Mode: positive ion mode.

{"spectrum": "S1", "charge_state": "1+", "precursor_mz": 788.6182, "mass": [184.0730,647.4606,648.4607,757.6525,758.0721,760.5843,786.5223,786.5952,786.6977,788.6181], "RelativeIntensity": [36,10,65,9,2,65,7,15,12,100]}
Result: phosphatidylcholine; PC 36:1; C44H86NO8P; [M+H]+. Sum composition; the individual chains are not resolved. Retention 9.0 min.
Peak formulas, by exact mass: 788.6181 = precursor; 760.5843 = C42H83NO8P+; 648.4607 = C34H67NO8P+; 647.4606 = C35H68O8P+; 184.0730 = C5H15NO4P+

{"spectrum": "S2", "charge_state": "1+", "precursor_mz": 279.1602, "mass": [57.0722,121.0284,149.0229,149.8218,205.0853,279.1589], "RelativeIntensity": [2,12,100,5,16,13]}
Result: Ion C16H23O4+, likely [M+H]+ of C16H22O4; structure open. Retention 9.6 min.
Peak formulas, by exact mass: 279.1589 = precursor; 205.0853 = C12H13O3+; 149.0229 = C8H5O3+; 121.0284 = C7H5O2+
Possible structures for C16H22O4 [M+H]+ (probability): Octyl hydrogen phthalate, CCCCCCCCOC(=O)c1ccccc1C(=O)O 0.45; Dibutyl phthalate, CCCCOC(=O)c1ccccc1C(=O)OCCCC 0.12; Diisobutyl phthalate, CC(C)COC(=O)c1ccccc1C(=O)OCC(C)C 0.03; something else 0.40

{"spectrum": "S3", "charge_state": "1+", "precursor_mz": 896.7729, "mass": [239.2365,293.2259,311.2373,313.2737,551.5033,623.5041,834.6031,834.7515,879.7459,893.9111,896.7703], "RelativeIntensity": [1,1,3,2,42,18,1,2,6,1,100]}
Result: Level 3: TG 54:6 | C57H98O6 | [M+NH4]+. Retention 10.2 min.
Peak formulas, by exact mass: 896.7703 = precursor; 879.7459 = C57H99O6+; 623.5041 = C41H67O4+; 551.5033 = C35H67O4+; 313.2737 = C19H37O3+; 311.2373 = C22H31O+

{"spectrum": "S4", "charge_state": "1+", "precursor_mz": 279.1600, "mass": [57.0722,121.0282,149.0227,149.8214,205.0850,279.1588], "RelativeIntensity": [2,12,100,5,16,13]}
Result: Ion C16H23O4+, likely [M+H]+ of C16H22O4; structure open. Likely class: Benzene and substituted derivatives. Retention 9.7 min.
Peak formulas, by exact mass: 279.1588 = precursor; 205.0850 = C12H13O3+; 149.0227 = C8H5O3+; 121.0282 = C7H5O2+
Possible structures for C16H22O4 [M+H]+ (probability): Octyl hydrogen phthalate, CCCCCCCCOC(=O)c1ccccc1C(=O)O 0.49; Dibutyl phthalate, CCCCOC(=O)c1ccccc1C(=O)OCCCC 0.10; Diisobutyl phthalate, CC(C)COC(=O)c1ccccc1C(=O)OCC(C)C 0.03; something else 0.38

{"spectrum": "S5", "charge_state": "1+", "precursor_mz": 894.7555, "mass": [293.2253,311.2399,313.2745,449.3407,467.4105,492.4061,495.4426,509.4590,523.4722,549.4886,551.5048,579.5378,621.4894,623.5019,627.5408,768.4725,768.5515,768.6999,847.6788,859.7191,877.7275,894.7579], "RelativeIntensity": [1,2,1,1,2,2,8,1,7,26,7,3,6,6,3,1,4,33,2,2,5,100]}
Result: Composition C57H100NO6+; not identified further. Likely class: Glycerolipids. Retention 10.1 min.
Peak formulas, by exact mass: 894.7579 = precursor; 877.7275 = C57H97O6+; 859.7191 = C57H95O5+; 768.6999 = C54H90NO+; 623.5019 = C41H67O4+; 621.4894 = C41H65O4+; 551.5048 = C35H67O4+; 549.4886 = C35H65O4+; 523.4722 = C33H63O4+; 492.4061 = C30H54NO4+; 467.4105 = C29H55O4+

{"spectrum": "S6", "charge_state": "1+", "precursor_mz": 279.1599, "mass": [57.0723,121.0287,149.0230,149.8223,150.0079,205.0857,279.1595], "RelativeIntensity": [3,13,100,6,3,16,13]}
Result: Ion C16H23O4+, likely [M+H]+ of C16H22O4; structure open. Likely class: Benzene and substituted derivatives. Retention 11.3 min.
Peak formulas, by exact mass: 279.1595 = precursor; 205.0857 = C12H13O3+; 149.0230 = C8H5O3+; 121.0287 = C7H5O2+
Possible structures for C16H22O4 [M+H]+ (probability): Octyl hydrogen phthalate, CCCCCCCCOC(=O)c1ccccc1C(=O)O 0.47; Dibutyl phthalate, CCCCOC(=O)c1ccccc1C(=O)OCCCC 0.17; Diisobutyl phthalate, CC(C)COC(=O)c1ccccc1C(=O)OCC(C)C 0.03; something else 0.33

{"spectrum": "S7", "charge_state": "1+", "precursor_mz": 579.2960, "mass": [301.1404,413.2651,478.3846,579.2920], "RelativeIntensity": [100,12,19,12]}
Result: Composition C32H44NaO8+; not identified further. Retention 9.5 min.
Peak formulas, by exact mass: 579.2920 = precursor; 413.2651 = C24H38NaO4+; 301.1404 = C16H22NaO4+

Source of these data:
Run type: pooled QC
Study: Metabolomics Workbench ST000682 - GNPS - Retinal tissue knockout to study efflux of cholesterol (AGCA1/G1 double KO - TY and LysM cre) - part II
